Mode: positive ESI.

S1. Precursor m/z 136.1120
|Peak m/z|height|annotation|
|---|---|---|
|91.054|100|C7H7+|
|121.089|18||
|65.040|11|C5H5+|
|120.082|9|C8H10N+|
|77.041|3||
Annotation: Composition C9H14N+; not identified further. Likely class: Benzene and substituted derivatives. Retention time: 2.2 min.

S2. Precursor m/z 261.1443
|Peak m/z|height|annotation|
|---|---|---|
|86.096|100|C5H12N+|
|84.045|79|C4H6NO+|
|132.103|21|C6H14NO2+|
|198.112|19|C10H16NO3+|
|244.122|11||
|130.051|10|C5H8NO3+|
|69.070|7||
|84.962|7||
|170.110|5||
|130.041|4||
|85.026|3||
|41.045|3||
|69.079|3||
Annotation: Neutral formula C11H20N2O5 ([M+H]+); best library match gamma-Glutamylleucine, SMILES CC(C)CC(N=C(O)CCC(N)C(=O)O)C(=O)O. Stereochemistry is not determined. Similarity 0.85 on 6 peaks. Retention time: 2.2 min.

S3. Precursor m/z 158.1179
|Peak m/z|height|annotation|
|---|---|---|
|95.086|100|C7H11+|
|67.056|40|C5H7+|
|115.055|17||
|55.056|16||
|81.072|16||
|77.039|14|C6H5+|
|69.071|14|C5H9+|
|79.054|13|C6H7+|
|41.041|11||
|143.073|10||
|93.070|10|C7H9+|
|141.089|8||
|91.053|7|C7H7+|
|44.016|6||
Annotation: Composition C8H16NO2+; not identified further. Retention time: 2.3 min.

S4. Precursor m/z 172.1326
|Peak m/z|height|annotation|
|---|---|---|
|67.056|100|C5H7+|
|109.102|50|C8H13+|
|55.057|25||
|81.071|21|C6H9+|
|79.055|13|C6H7+|
|65.040|13|C5H5+|
|41.042|12||
|91.055|12|C7H7+|
|95.087|12|C7H11+|
|155.107|11|C9H15O2+|
|84.960|8||
|83.087|8|C6H11+|
|69.070|5|C5H9+|
|77.039|5|C6H5+|
Annotation: Composition C9H18NO2+; not identified further. Retention time: 2.7 min.

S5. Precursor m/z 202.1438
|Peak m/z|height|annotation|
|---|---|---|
|121.101|100|C9H13+|
|93.070|89|C7H9+|
|69.071|72|C5H9+|
|166.122|72|C10H16NO+|
|184.134|63|C10H18NO2+|
|138.127|61|C9H16N+|
|55.058|60||
|79.057|59||
|139.112|54|C9H15O+|
|81.071|42|C6H9+|
|97.101|40|C7H13+|
|95.085|39|C7H11+|
|67.055|38|C5H7+|
|77.039|34|C6H5+|
Annotation: Composition C10H20NO3+; not identified further. Retention time: 3.3 min.

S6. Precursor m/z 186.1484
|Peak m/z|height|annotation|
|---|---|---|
|81.070|100|C6H9+|
|67.056|44|C5H7+|
|84.960|39||
|79.055|31|C6H7+|
|55.056|23||
|91.055|9|C7H7+|
|41.043|8||
|123.116|7|C9H15+|
|77.039|6|C6H5+|
|133.102|6|C10H13+|
|85.066|6|C5H9O+|
|65.039|5|C5H5+|
|169.121|5|C10H17O2+|
|109.101|5|C8H13+|
Annotation: Composition C10H20NO2+; not identified further. Retention time: 3.4 min.

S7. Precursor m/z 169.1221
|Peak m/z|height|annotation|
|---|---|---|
|81.071|100|C6H9+|
|79.055|58|C6H7+|
|67.055|54|C5H7+|
|55.056|42||
|91.055|30|C7H7+|
|77.039|23|C6H5+|
|65.040|23||
|41.042|18||
|53.041|11||
|69.070|10|C5H9+|
|107.086|9|C8H11+|
|43.057|9||
|105.070|8|C8H9+|
|57.076|7||
Annotation: Composition C10H17O2+; not identified further. Retention time: 3.4 min.

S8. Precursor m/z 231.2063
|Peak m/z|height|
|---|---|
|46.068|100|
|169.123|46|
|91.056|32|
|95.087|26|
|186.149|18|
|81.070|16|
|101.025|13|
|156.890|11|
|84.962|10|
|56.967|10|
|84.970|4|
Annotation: Unassigned. Retention time: 3.5 min.

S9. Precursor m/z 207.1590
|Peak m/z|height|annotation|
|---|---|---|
|45.037|100||
|89.060|58|C4H9O2+|
|57.072|23||
|55.057|10||
|101.097|10|C6H13O+|
|41.042|9||
|133.087|5|C6H13O3+|
|151.095|4||
|43.022|3||
Annotation: Neutral formula C10H22O4 ([M+H]+); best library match Triethylene glycol monobutyl ether, SMILES CCCCOCCOCCOCCO. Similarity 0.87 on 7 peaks. Retention time: 3.5 min.

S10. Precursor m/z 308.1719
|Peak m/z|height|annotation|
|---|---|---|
|69.035|100|C4H5O+|
|101.060|91|C5H9O2+|
|87.044|90|C4H7O2+|
|119.070|62|C5H11O3+|
|173.080|39|C8H13O4+|
|155.071|38|C8H11O3+|
|59.052|35||
|205.113|20||
|187.096|12|C9H15O4+|
|245.107|11||
|41.043|10||
|220.876|9||
|45.037|9||
|205.103|8||
Annotation: Ion C13H26NO7+, likely [M+NH4]+ of C13H22O7; structure open. Likely class: Carboxylic acids and derivatives. Retention time: 3.6 min.
Ranked candidates for C13H22O7 [M+NH4]+: COC(=O)CC(C)OC(=O)CC(C)OC(=O)CC(C)O, p=46% | other, p=54%

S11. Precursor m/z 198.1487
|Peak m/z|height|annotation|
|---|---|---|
|93.070|100|C7H9+|
|79.055|96|C6H7+|
|67.056|86|C5H7+|
|91.055|77|C7H7+|
|77.040|66|C6H5+|
|135.116|57|C10H15+|
|107.086|57|C8H11+|
|81.071|41|C6H9+|
|55.056|31||
|69.071|25|C5H9+|
|83.050|23|C5H7O+|
|145.102|22|C11H13+|
|105.071|21|C8H9+|
|97.066|20|C6H9O+|
Annotation: Composition C11H20NO2+; not identified further. Retention time: 3.6 min.

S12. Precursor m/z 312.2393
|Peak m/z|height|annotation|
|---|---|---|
|89.060|100|C4H9O2+|
|295.211|73|C14H31O6+|
|133.085|48|C6H13O3+|
|45.036|43||
|101.095|24||
|145.122|22|C8H17O2+|
|177.111|14||
|239.153|13||
|57.074|13||
|189.149|11||
|87.044|8|C4H7O2+|
|117.090|5|C6H13O2+|
|239.139|3||
|221.137|3||
Annotation: Ion C14H34NO6+, likely [M+NH4]+ of C14H30O6; structure open. Retention time: 3.8 min.
Ranked candidates for C14H30O6 [M+NH4]+: 2-[2-[2-[2-(2-butoxyethoxy)ethoxy]ethoxy]ethoxy]ethanol, CCCCOCCOCCOCCOCCOCCO, p=46% | other, p=54%

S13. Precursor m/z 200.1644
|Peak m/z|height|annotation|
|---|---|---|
|95.086|100|C7H11+|
|81.070|90|C6H9+|
|67.055|58|C5H7+|
|79.056|26|C6H7+|
|55.056|21||
|69.072|20||
|93.070|17|C7H9+|
|147.116|15|C11H15+|
|105.070|13|C8H9+|
|41.042|11||
|91.055|11|C7H7+|
|183.137|10||
|85.065|10|C5H9O+|
|77.039|9|C6H5+|
Annotation: Composition C11H22NO2+; not identified further. Retention time: 4.1 min.

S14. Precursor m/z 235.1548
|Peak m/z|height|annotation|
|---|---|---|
|73.030|100|C3H5O2+|
|45.036|30||
|89.061|24|C4H9O2+|
|57.072|11||
|101.098|11||
|105.033|6|C7H5O+|
|45.044|6||
|55.056|6||
|83.092|6||
|179.104|6||
|151.097|5|C6H15O4+|
|133.085|5||
|41.044|4||
|77.041|4||
Annotation: Ion C11H23O5+, likely [M+H]+ of C11H22O5; structure open. Likely class: Carboxylic acids and derivatives. Retention time: 4.1 min.
Ranked candidates for C11H22O5 [M+H]+: 2-[2-(2-butoxyethoxy)ethoxy]ethyl formate, CCCCOCCOCCOCCOC=O, p=20% | other, p=80%

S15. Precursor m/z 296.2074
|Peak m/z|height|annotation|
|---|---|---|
|73.030|100|C3H5O2+|
|251.185|72|C12H27O5+|
|89.060|51|C4H9O2+|
|45.037|45||
|145.123|37|C8H17O2+|
|133.085|29||
|101.096|23|C6H13O+|
|195.122|14|C8H19O5+|
|177.112|9|C8H17O4+|
|57.076|7||
|151.097|6|C6H15O4+|
|73.070|6||
|189.145|5||
|149.035|5||
Annotation: Ion C13H30NO6+, likely [M+NH4]+ of C13H26O6; structure open. Retention time: 4.2 min.
Ranked candidates for C13H26O6 [M+NH4]+: CCCCOCCOCCOCCOCCOC=O (in silico), p=22% | other, p=78%

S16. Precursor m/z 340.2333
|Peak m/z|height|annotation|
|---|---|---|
|295.213|100|C14H31O6+|
|89.062|88||
|73.030|63|C3H5O2+|
|133.088|29|C6H13O3+|
|177.113|29|C8H17O4+|
|45.038|27||
|239.151|16|C10H23O6+|
|57.071|13|C4H9+|
|117.095|11||
|101.095|9|C6H13O+|
|221.857|8||
|145.121|6||
|189.145|4||
Annotation: Ion C15H34NO7+, likely [M+NH4]+ of C15H30O7; structure open. Retention time: 4.2 min.
Ranked candidates for C15H30O7 [M+NH4]+: CCCCOCCOCCOCCOCCOCCOC=O (in silico), p=23% | other, p=77%

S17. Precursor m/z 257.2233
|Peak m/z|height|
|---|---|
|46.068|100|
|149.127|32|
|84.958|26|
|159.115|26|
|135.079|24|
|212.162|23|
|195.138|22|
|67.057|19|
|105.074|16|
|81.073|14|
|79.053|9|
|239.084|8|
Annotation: Unassigned. Retention time: 4.3 min.

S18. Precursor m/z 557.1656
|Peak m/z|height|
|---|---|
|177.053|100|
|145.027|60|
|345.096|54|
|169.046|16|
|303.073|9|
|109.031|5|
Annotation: No annotation. Retention time: 4.3 min.

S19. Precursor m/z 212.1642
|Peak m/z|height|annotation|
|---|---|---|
|83.086|100|C6H11+|
|93.070|99|C7H9+|
|149.132|92|C11H17+|
|166.159|77|C11H20N+|
|55.057|75||
|81.072|72||
|69.071|72|C5H9+|
|79.055|69|C6H7+|
|67.055|63|C5H7+|
|107.086|61|C8H11+|
|91.054|55|C7H7+|
|57.072|38||
|95.086|36|C7H11+|
|131.089|36||
Annotation: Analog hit: Dodecanedioic acid | O=C(O)CCCCCCCCCCC(=O)O | [M+H-H2O]+ | delta -0.9840 | +HN -O. That gives C12H22NO2+. The link is tentative. Retention time: 4.4 min.

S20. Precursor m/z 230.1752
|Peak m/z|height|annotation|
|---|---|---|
|194.155|100|C12H20NO+|
|166.160|97|C11H20N+|
|212.165|72|C12H22NO2+|
|149.132|69|C11H17+|
|93.070|52|C7H9+|
|83.086|51|C6H11+|
|69.072|45|C5H9+|
|81.071|44|C6H9+|
|107.086|38|C8H11+|
|55.057|38||
|167.143|35|C11H19O+|
|67.056|28|C5H7+|
|121.103|27|C9H13+|
|79.055|26|C6H7+|
Annotation: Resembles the [M+H]+ spectrum of Dodecanedioic acid (O=C(O)CCCCCCCCCCC(=O)O, m/z 231.1591); the precursor differs by +HN -O. Likely C12H23NO3, observed as [M+H]+. The formula is firmer than the structure. Retention time: 4.4 min.

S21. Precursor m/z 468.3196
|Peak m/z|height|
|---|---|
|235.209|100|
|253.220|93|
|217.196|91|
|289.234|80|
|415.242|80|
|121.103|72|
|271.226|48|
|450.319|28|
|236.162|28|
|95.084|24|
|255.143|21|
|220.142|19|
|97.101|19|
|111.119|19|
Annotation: Unassigned. Retention time: 4.6 min.

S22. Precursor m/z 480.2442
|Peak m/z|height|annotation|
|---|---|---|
|69.034|100|C4H5O+|
|155.070|93|C8H11O3+|
|291.145|60|C13H23O7+|
|259.118|53|C12H19O6+|
|377.177|37||
|173.078|36||
|205.106|32|C9H17O5+|
|463.211|30||
|345.155|29|C16H25O8+|
|241.100|28|C19H13+|
|119.072|22|C5H11O3+|
|87.045|22|C4H7O2+|
|463.254|17||
|273.135|17|C13H21O6+|
Annotation: Ion C21H38NO11+, likely [M+NH4]+ of C21H34O11; structure open. Likely class: Carboxylic acids and derivatives. Retention time: 4.7 min.
Ranked candidates for C21H34O11 [M+NH4]+: COC(=O)CC(C)OC(=O)CC(C)OC(=O)CC(C)OC(=O)CC(C)OC(=O)CC(C)O (in silico), p=20% | other, p=80%

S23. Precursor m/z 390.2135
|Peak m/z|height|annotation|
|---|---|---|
|373.184|100|C18H29O8+|
|173.079|65||
|111.044|27|C6H7O2+|
|155.069|20|C8H11O3+|
|101.059|14|C5H9O2+|
|127.075|12|C7H11O2+|
|129.055|11|C6H9O3+|
|201.115|10||
|163.074|7|C10H11O2+|
|83.050|7|C5H7O+|
|193.073|7|C7H13O6+|
|119.083|6||
|245.140|6|C12H21O5+|
|95.084|5||
Annotation: Ion C18H32NO8+, likely [M+NH4]+ of C18H28O8; structure open. Likely class: Carboxylic acids and derivatives. Retention time: 4.7 min.
Ranked candidates for C18H28O8 [M+NH4]+: O=C1CCCCC(=O)OCCOC(=O)CCCCC(=O)OCCCCO1 (in silico), p=11% | other, p=89%

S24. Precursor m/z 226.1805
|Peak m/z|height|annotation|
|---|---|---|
|81.071|100|C6H9+|
|95.086|80|C7H11+|
|79.055|78|C6H7+|
|67.055|57|C5H7+|
|93.070|48|C7H9+|
|91.054|40|C7H7+|
|131.087|28|C10H11+|
|107.086|27|C8H11+|
|77.040|26|C6H5+|
|121.102|24|C9H13+|
|55.056|21||
|173.133|21|C13H17+|
|83.085|17|C6H11+|
|57.035|17|C3H5O+|
Annotation: Composition C13H24NO2+; not identified further. Retention time: 4.8 min.

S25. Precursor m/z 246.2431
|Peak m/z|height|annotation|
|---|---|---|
|246.243|100|C14H32NO2+ (precursor)|
|88.076|11||
|228.234|11|C14H30NO+|
|70.066|8||
|106.086|7||
|57.071|4|C4H9+|
|102.092|4||
|43.057|3||
|41.043|2||
|44.053|2||
|202.216|1|C12H28NO+|
|114.966|1||
|184.206|1|C12H26N+|
|71.086|1|C5H11+|
Annotation: Composition C14H32NO2+; not identified further. Retention time: 4.8 min.

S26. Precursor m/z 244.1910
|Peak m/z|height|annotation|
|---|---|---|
|208.170|100|C13H22NO+|
|180.175|82|C12H22N+|
|226.182|72|C13H24NO2+|
|163.148|42|C12H19+|
|107.085|41|C8H11+|
|81.072|33|C6H9+|
|83.087|32|C6H11+|
|95.087|32|C7H11+|
|79.056|29|C6H7+|
|55.057|29||
|121.102|24|C9H13+|
|93.070|20|C7H9+|
|97.101|20|C7H13+|
|67.056|19||
Annotation: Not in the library, but it fragments like Brassylic acid (O=C(O)CCCCCCCCCCCC(=O)O) offset by -0.9840 = +HN -O. Formula C13H25NO3, [M+H]+. Reads as O replaced by NH (such as acid to amide). The formula is firmer than the structure. Retention time: 4.9 min.

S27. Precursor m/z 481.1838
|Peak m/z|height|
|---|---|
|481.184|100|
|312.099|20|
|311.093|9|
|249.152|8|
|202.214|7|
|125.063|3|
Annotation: Unassigned. Retention time: 4.9 min.

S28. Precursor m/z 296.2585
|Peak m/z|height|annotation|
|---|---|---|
|279.232|100|C18H31O2+|
|81.071|82|C6H9+|
|95.086|69|C7H11+|
|67.056|56|C5H7+|
|93.071|46|C7H9+|
|109.100|41|C8H13+|
|79.055|39|C6H7+|
|261.221|35|C18H29O+|
|73.031|35||
|161.135|31||
|107.084|28||
|251.183|28||
|105.069|23|C8H9+|
|91.054|23|C7H7+|
Annotation: Composition C18H34NO2+; not identified further. Retention time: 5.0 min.

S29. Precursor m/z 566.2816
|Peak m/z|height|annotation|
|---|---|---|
|155.071|100|C8H11O3+|
|69.036|78||
|549.259|64|C25H41O13+|
|377.185|52|C17H29O9+|
|463.221|42|C21H35O11+|
|173.080|38|C8H13O4+|
|259.116|36|C12H19O6+|
|566.280|32|C25H44NO13+ (precursor)|
|241.108|28|C12H17O5+|
|431.196|26||
|345.152|21|C16H25O8+|
|87.045|19|C4H7O2+|
|291.140|18|C20H19O2+|
|205.106|16||
Annotation: Composition C25H44NO13+; not identified further. Retention time: 5.0 min.

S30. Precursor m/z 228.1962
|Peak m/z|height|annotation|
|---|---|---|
|95.086|100|C7H11+|
|67.056|81|C5H7+|
|81.071|65|C6H9+|
|109.102|40|C8H13+|
|55.057|32||
|79.056|28|C6H7+|
|175.149|27|C13H19+|
|93.070|20|C7H9+|
|83.087|19||
|97.102|15|C7H13+|
|91.055|15|C7H7+|
|69.072|13||
|119.086|10|C9H11+|
|133.101|10|C10H13+|
Annotation: Composition C13H26NO2+; not identified further. Retention time: 5.1 min.

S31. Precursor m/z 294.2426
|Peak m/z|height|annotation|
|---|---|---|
|277.216|100|C18H29O2+|
|79.056|55||
|81.071|49|C6H9+|
|294.242|47|C18H32NO2+ (precursor)|
|105.071|44|C8H9+|
|147.117|38|C11H15+|
|67.056|37|C5H7+|
|95.086|36|C7H11+|
|91.054|34|C7H7+|
|259.204|31||
|93.070|31|C7H9+|
|77.040|28|C6H5+|
|121.103|23||
|137.093|23||
Annotation: Composition C18H32NO2+; not identified further. Retention time: 5.2 min.

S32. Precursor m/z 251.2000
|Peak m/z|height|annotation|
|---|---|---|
|109.103|100|C8H13+|
|81.069|68|C6H9+|
|91.055|53|C7H7+|
|95.084|43||
|45.035|37||
|107.087|33|C8H11+|
|79.054|32|C6H7+|
|105.072|31||
|98.984|30||
|131.085|30|C10H11+|
|67.059|29||
|59.050|29|C3H7O+|
|57.073|26||
|89.057|24||
Annotation: Composition C16H27O2+; not identified further. Retention time: 5.2 min.

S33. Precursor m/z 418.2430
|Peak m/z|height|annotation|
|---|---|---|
|401.219|100|C20H33O8+|
|201.112|98|C10H17O4+|
|111.044|93|C6H7O2+|
|129.054|41|C6H9O3+|
|183.103|33|C10H15O3+|
|101.061|26|C5H9O2+|
|109.098|14||
|400.301|11||
|55.056|8||
|401.240|8||
|383.247|7||
|84.958|7||
|137.092|7||
|229.145|6|C12H21O4+|
Annotation: Composition C20H36NO8+; not identified further. Retention time: 5.2 min.

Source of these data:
Source given for the study: unidentified soil organisms
Mass spectrometer: TripleTOF 5600
Study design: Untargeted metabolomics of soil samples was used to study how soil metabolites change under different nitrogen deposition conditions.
Method: positive mode, TripleTOF 5600
Material: soil
Dataset: Nitrogen deposition soil samples
Repository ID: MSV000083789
